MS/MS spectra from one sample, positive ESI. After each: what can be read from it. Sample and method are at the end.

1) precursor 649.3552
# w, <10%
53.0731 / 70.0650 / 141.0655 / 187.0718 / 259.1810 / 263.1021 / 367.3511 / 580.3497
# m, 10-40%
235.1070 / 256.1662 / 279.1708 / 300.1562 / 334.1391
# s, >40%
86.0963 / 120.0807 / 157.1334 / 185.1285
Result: C31H49N6O9+; most likely C31H48N6O9 as [M+H]+. No structure assigned. Class: Polypeptides. RT = 231 s.
Peak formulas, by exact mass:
- 334.1391 C16H20N3O5+
- 279.1708 C15H23N2O3+
- 263.1021 C13H15N2O4+
- 259.1810 C16H23N2O+
- 256.1662 C12H22N3O3+
- 235.1070 C12H15N2O3+
- 185.1285 C9H17N2O2+
- 157.1334 C8H17N2O+
- 141.0655 C6H9N2O2+
- 120.0807 C8H10N+
- 86.0963 C5H12N+
- 70.0650 C4H8N+

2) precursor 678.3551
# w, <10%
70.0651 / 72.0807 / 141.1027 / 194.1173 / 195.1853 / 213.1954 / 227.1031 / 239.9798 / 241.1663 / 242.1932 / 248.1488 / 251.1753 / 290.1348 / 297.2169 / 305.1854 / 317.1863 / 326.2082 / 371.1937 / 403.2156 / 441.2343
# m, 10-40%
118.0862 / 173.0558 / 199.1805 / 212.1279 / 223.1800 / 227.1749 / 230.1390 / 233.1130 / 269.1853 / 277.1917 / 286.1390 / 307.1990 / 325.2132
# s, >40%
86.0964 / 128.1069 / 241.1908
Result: C29H52N5O13+; most likely C29H51N5O13 as [M+H]+. No structure assigned. Class: Carboxylic acids and derivatives. RT = 231 s.
Peak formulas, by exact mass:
- 326.2082 C16H28N3O4+
- 325.2132 C17H29N2O4+
- 286.1390 C12H20N3O5+
- 277.1917 C16H25N2O2+
- 269.1853 C14H25N2O3+
- 251.1753 C14H23N2O2+
- 248.1488 C11H22NO5+
- 241.1908 C13H25N2O2+
- 233.1130 C9H17N2O5+
- 227.1749 C12H23N2O2+
- 223.1800 C13H23N2O+
- 213.1954 C12H25N2O+
- 212.1279 C11H18NO3+
- 199.1805 C11H23N2O+
- 195.1853 C12H23N2+
- 173.0558 C6H9N2O4+
- 128.1069 C7H14NO+
- 118.0862 C5H12NO2+
- 86.0964 C5H12N+
- 72.0807 C4H10N+
- 70.0651 C4H8N+

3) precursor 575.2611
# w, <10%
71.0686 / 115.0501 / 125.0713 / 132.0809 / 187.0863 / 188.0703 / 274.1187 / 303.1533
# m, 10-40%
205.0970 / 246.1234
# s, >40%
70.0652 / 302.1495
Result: Ion formula C30H35N6O6+; adduct and structure open. Class: Polypeptides. RT = 232 s.
Peak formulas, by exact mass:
- 302.1495 C16H20N3O3+
- 274.1187 C14H16N3O3+
- 246.1234 C13H16N3O2+
- 205.0970 C11H13N2O2+
- 188.0703 C11H10NO2+
- 187.0863 C11H11N2O+
- 132.0809 C9H10N+
- 115.0501 C4H7N2O2+
- 70.0652 C4H8N+

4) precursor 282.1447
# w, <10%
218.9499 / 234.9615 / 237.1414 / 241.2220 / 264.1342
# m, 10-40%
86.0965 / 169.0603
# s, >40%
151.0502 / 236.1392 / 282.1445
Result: C13H20N3O4+; most likely C13H19N3O4 as [M+H]+. No structure assigned. Class: Carboxylic acids and derivatives. RT = 243 s.
Peak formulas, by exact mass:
- 282.1445 C13H20N3O4+ (precursor)
- 264.1342 C13H18N3O3+ (H2O lost)
- 236.1392 C12H18N3O2+ (CH2O2 lost)
- 169.0603 C7H9N2O3+ (C6H11NO lost)
- 151.0502 C7H7N2O2+ (C6H13NO2 lost)
- 86.0965 C5H12N+ (C8H8N2O4 lost)
Structure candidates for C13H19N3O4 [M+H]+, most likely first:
- 0.12 CCC(C)C(NC(=O)c1cc(N)cc(N)c1O)C(=O)O (in silico)
- 0.88 something else

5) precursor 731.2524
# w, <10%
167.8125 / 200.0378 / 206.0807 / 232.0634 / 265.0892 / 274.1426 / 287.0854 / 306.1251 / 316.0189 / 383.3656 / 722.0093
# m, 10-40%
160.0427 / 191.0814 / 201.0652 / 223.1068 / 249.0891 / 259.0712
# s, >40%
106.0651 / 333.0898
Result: C33H43N6O9S2+; most likely C33H42N6O9S2 as [M+H]+. No structure assigned. Class: Carboxylic acids and derivatives. RT = 246 s.
Peak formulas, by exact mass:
- 306.1251 C6H20N5O9+
- 223.1068 C11H15N2O3+
- 206.0807 C11H12NO3+
- 200.0378 C8H10NO3S+
- 191.0814 C10H11N2O2+
- 160.0427 C6H10NO2S+
- 106.0651 C7H8N+
Structure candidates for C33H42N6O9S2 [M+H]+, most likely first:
- 0.15 COC(=O)C(NC(=O)C(NC(=O)C(NC(=O)C(N)c1ccccc1)C1NC(C(=O)O)C(C)(C)S1)c1ccccc1)C1NC(C(=O)O)C(C)(C)S1 (in silico)
- 0.85 something else

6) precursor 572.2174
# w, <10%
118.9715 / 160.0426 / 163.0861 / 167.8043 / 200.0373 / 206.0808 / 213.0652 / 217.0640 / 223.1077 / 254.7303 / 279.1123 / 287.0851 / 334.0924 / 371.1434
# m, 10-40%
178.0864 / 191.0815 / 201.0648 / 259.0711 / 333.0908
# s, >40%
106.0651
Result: C27H34N5O7S+; most likely C27H33N5O7S as [M+H]+. No structure assigned. RT = 246 s.
Peak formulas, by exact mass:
- 223.1077 C11H15N2O3+
- 206.0808 C11H12NO3+
- 191.0815 C10H11N2O2+
- 178.0864 C10H12NO2+
- 163.0861 C9H11N2O+
- 160.0426 C6H10NO2S+
- 106.0651 C7H8N+

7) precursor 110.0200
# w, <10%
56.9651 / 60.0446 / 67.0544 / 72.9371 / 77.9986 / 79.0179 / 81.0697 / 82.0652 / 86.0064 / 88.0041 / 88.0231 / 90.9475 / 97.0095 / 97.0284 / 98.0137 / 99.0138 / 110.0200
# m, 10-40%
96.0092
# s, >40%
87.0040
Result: No annotation. RT = 247 s

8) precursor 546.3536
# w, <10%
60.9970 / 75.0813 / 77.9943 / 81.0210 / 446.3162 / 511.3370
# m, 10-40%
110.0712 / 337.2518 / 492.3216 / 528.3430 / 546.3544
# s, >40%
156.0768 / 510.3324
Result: C30H48N3O6+; most likely C30H47N3O6 as [M+H]+. No structure assigned. Class: Steroids and steroid derivatives. RT = 255 s.
Peak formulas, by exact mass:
- 546.3544 C30H48N3O6+ (precursor)
- 528.3430 C30H46N3O5+ (H2O lost)
- 510.3324 C30H44N3O4+ (2 H2O lost)
- 492.3216 C30H42N3O3+ (3 H2O lost)
- 446.3162 C29H40N3O+ (CH8O5 lost)
- 337.2518 C24H33O+
- 156.0768 C6H10N3O2+
- 110.0712 C5H8N3+
- 75.0813 C4H11O+
Structure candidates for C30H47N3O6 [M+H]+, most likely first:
- 0.14 His-CA, CC(CCC(=O)NC(Cc1cnc[nH]1)C(=O)O)C1CCC2C3C(O)CC4CC(O)CCC4(C)C3CC(O)C12C
- 0.08 His-bMCA, CC(CCC(=O)NC(Cc1cnc[nH]1)C(=O)O)C1CCC2C3C(O)C(O)C4CC(O)CCC4(C)C3CCC12C (in silico)
- 0.78 something else

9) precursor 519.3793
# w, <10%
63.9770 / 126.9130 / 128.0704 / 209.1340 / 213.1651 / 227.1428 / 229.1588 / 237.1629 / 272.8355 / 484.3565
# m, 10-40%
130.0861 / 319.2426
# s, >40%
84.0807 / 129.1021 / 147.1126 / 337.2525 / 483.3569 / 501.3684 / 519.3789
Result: Ion formula C30H51N2O5+; adduct and structure open. Class: Steroids and steroid derivatives. RT = 256 s.
Peak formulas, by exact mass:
- 519.3789 C30H51N2O5+ (precursor)
- 501.3684 C30H49N2O4+ (H2O lost)
- 483.3569 C30H47N2O3+ (2 H2O lost)
- 227.1428 C16H19O+
- 147.1126 C6H15N2O2+
- 130.0861 C6H12NO2+
- 129.1021 C6H13N2O+
- 128.0704 C6H10NO2+
- 84.0807 C5H10N+

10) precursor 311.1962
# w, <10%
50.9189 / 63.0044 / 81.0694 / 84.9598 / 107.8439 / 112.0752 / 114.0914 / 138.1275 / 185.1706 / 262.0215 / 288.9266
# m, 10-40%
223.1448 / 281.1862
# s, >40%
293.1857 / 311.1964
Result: C16H27N2O4+; most likely C16H26N2O4 as [M+H]+. No structure assigned. RT = 281 s.
Peak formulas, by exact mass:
- 311.1964 C16H27N2O4+ (precursor)
- 293.1857 C16H25N2O3+ (H2O lost)
- 281.1862 C15H25N2O3+ (CH2O lost)
- 223.1448 C12H19N2O2+ (C4H8O2 lost)
- 138.1275 C9H16N+ (C7H11NO4 lost)
- 114.0914 C6H12NO+ (C10H15NO3 lost)
- 112.0752 C6H10NO+ (C10H17NO3 lost)
- 81.0694 C6H9+

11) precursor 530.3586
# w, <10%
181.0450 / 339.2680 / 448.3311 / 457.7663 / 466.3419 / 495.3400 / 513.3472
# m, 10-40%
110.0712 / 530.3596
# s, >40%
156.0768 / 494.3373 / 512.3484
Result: [M+H]+, C30H47N3O5, CC(CCC(=O)NC(Cc1c[nH]cn1)C(=O)O)C1CCC2C3CCC4CC(O)CCC4(C)C3CC(O)C12C, His-DCA [level 2] Alternative with the same formula: His-CDCA (CC(CCC(=O)NC(Cc1c[nH]cn1)C(=O)O)C1CCC2C3C(O)CC4CC(O)CCC4(C)C3CCC12C). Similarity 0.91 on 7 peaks. RT = 283 s.
Peak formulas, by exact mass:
- 530.3596 C30H48N3O5+ (precursor)
- 512.3484 C30H46N3O4+ (H2O lost)
- 494.3373 C30H44N3O3+ (2 H2O lost)
- 466.3419 C29H44N3O2+ (CH2O2 + H2O lost)
- 448.3311 C29H42N3O+ (CH6O4 lost)
- 339.2680 C24H35O+ (C6H13N3O4 lost)
- 156.0768 C6H10N3O2+
- 110.0712 C5H8N3+

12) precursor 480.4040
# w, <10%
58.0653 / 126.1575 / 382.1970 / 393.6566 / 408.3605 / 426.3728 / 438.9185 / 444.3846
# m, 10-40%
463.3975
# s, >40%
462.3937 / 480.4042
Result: Tentative composition C29H54NO4+. RT = 289 s.
Peak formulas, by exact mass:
- 480.4042 C29H54NO4+ (precursor)
- 462.3937 C29H52NO3+ (H2O lost)
- 444.3846 C29H50NO2+ (2 H2O lost)
- 426.3728 C29H48NO+ (3 H2O lost)

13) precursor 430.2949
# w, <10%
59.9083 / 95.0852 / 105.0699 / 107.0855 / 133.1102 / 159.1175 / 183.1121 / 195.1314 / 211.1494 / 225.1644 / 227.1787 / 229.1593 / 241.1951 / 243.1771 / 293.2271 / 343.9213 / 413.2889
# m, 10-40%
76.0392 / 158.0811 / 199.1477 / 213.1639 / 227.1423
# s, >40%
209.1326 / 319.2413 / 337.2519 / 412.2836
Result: Ion formula C26H40NO4+; adduct and structure open. Class: Steroids and steroid derivatives. RT = 301 s.
Peak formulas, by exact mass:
- 412.2836 C26H38NO3+ (H2O lost)
- 337.2519 C24H33O+ (C2H7NO3 lost)
- 319.2413 C24H31+ (C2H9NO4 lost)
- 293.2271 C22H29+ (C4H11NO4 lost)
- 241.1951 C18H25+ (C8H15NO4 lost)
- 229.1593 C16H21O+
- 227.1787 C17H23+
- 227.1423 C16H19O+
- 225.1644 C17H21+
- 213.1639 C16H21+
- 209.1326 C16H17+
- 199.1477 C15H19+
- 159.1175 C12H15+
- 158.0811 C7H12NO3+
- 107.0855 C8H11+
- 105.0699 C8H9+
- 95.0852 C7H11+
- 76.0392 C2H6NO2+

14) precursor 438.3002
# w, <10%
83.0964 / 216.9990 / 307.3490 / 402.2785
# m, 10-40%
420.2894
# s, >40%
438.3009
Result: C28H40NO3+; most likely C28H39NO3 as [M+H]+. No structure assigned. RT = 323 s.
Peak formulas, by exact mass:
- 438.3009 C28H40NO3+ (precursor)
- 420.2894 C28H38NO2+ (H2O lost)
- 402.2785 C28H36NO+ (2 H2O lost)

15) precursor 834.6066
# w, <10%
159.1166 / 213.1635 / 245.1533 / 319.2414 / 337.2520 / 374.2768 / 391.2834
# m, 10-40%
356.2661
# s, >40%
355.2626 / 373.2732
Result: Tentative composition C48H84NO10+. RT = 337 s.
Peak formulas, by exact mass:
- 373.2732 C24H37O3+
- 355.2626 C24H35O2+
- 337.2520 C24H33O+

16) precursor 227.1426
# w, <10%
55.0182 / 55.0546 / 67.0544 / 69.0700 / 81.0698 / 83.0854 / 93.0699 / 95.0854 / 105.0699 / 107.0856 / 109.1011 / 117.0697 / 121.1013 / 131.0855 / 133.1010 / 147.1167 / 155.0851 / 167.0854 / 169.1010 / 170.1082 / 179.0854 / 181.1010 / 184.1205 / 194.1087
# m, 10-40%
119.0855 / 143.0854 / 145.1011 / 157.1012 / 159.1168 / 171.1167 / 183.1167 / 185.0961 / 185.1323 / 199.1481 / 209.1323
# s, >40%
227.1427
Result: Ion formula C16H19O+; adduct and structure open. RT = 341 s.
Peak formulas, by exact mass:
- 227.1427 C16H19O+ (precursor)
- 209.1323 C16H17+ (H2O lost)
- 199.1481 C15H19+ (CO lost)
- 194.1087 C15H14+•
- 185.1323 C14H17+ (C2H2O lost)
- 185.0961 C13H13O+ (C3H6 lost)
- 183.1167 C14H15+ (C2H4O lost)
- 181.1010 C14H13+ (C2H6O lost)
- 179.0854 C14H11+ (C2H8O lost)
- 171.1167 C13H15+ (C3H4O lost)
- 169.1010 C13H13+ (C3H6O lost)
- 167.0854 C13H11+ (C3H8O lost)
- 159.1168 C12H15+ (C4H4O lost)
- 157.1012 C12H13+ (C4H6O lost)
- 155.0851 C12H11+ (C4H8O lost)
- 147.1167 C11H15+ (C5H4O lost)
- 145.1011 C11H13+ (C5H6O lost)
- 143.0854 C11H11+ (C5H8O lost)
- 133.1010 C10H13+ (C6H6O lost)
- 131.0855 C10H11+ (C6H8O lost)
- 121.1013 C9H13+ (C7H6O lost)
- 119.0855 C9H11+ (C7H8O lost)
- 117.0697 C9H9+ (C7H10O lost)
- 109.1011 C8H13+ (C8H6O lost)
- 107.0856 C8H11+ (C8H8O lost)
- 105.0699 C8H9+ (C8H10O lost)
- 95.0854 C7H11+ (C9H8O lost)
- 93.0699 C7H9+ (C9H10O lost)
- 83.0854 C6H11+ (C10H8O lost)
- 81.0698 C6H9+ (C10H10O lost)
- 69.0700 C5H9+ (C11H10O lost)
- 67.0544 C5H7+ (C11H12O lost)
- 55.0546 C4H7+ (C12H12O lost)
- 55.0182 C3H3O+ (C13H16 lost)

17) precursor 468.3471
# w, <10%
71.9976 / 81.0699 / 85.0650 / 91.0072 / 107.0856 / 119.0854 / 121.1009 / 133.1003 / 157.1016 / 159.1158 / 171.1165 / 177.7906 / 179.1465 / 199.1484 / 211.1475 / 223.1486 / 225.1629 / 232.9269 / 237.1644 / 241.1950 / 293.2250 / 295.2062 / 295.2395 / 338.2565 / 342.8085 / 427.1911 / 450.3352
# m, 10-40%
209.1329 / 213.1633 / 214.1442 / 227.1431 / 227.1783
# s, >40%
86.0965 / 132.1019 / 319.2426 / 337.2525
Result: Ion formula C30H46NO3+; adduct and structure open. Class: Steroids and steroid derivatives. RT = 354 s.
Peak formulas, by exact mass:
- 337.2525 C24H33O+ (C6H13NO2 lost)
- 319.2426 C24H31+ (C6H15NO3 lost)
- 295.2062 C21H27O+ (C9H19NO2 lost)
- 241.1950 C18H25+
- 237.1644 C18H21+
- 227.1431 C16H19O+
- 225.1629 C17H21+
- 223.1486 C17H19+
- 214.1442 C11H20NO3+
- 213.1633 C16H21+
- 211.1475 C16H19+
- 209.1329 C16H17+
- 199.1484 C15H19+
- 159.1158 C12H15+
- 157.1016 C12H13+
- 132.1019 C6H14NO2+
- 121.1009 C9H13+
- 107.0856 C8H11+
- 86.0965 C5H12N+

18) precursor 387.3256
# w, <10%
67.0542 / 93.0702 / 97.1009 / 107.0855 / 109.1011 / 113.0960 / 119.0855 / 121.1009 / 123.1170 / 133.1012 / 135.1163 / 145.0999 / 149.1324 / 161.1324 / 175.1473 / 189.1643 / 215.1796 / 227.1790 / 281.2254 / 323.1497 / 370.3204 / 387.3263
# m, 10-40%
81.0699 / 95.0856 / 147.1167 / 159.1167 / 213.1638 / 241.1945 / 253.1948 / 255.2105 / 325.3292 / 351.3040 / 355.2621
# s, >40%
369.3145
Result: Ion formula C26H43O2+; adduct and structure open. Class: Steroids and steroid derivatives. RT = 396 s.
Peak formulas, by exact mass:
- 387.3263 C26H43O2+ (precursor)
- 369.3145 C26H41O+ (H2O lost)
- 351.3040 C26H39+ (2 H2O lost)
- 255.2105 C19H27+ (C7H16O2 lost)
- 241.1945 C18H25+ (C8H18O2 lost)
- 227.1790 C17H23+ (C9H20O2 lost)
- 215.1796 C16H23+ (C10H20O2 lost)
- 213.1638 C16H21+ (C10H22O2 lost)
- 189.1643 C14H21+ (C12H22O2 lost)
- 175.1473 C13H19+
- 161.1324 C12H17+
- 159.1167 C12H15+
- 149.1324 C11H17+
- 147.1167 C11H15+
- 135.1163 C10H15+
- 133.1012 C10H13+
- 123.1170 C9H15+
- 121.1009 C9H13+
- 119.0855 C9H11+
- 113.0960 C7H13O+
- 109.1011 C8H13+
- 107.0855 C8H11+
- 97.1009 C7H13+
- 95.0856 C7H11+
- 93.0702 C7H9+
- 81.0699 C6H9+
- 67.0542 C5H7+

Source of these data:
Species named by the depositors: Mammalia
Acquired on: Q Exactive
Sample metadata: method: LC-MS/MS, Q Exactive, DDA; material: in vitro digested food; extract: 50% methanol
Study: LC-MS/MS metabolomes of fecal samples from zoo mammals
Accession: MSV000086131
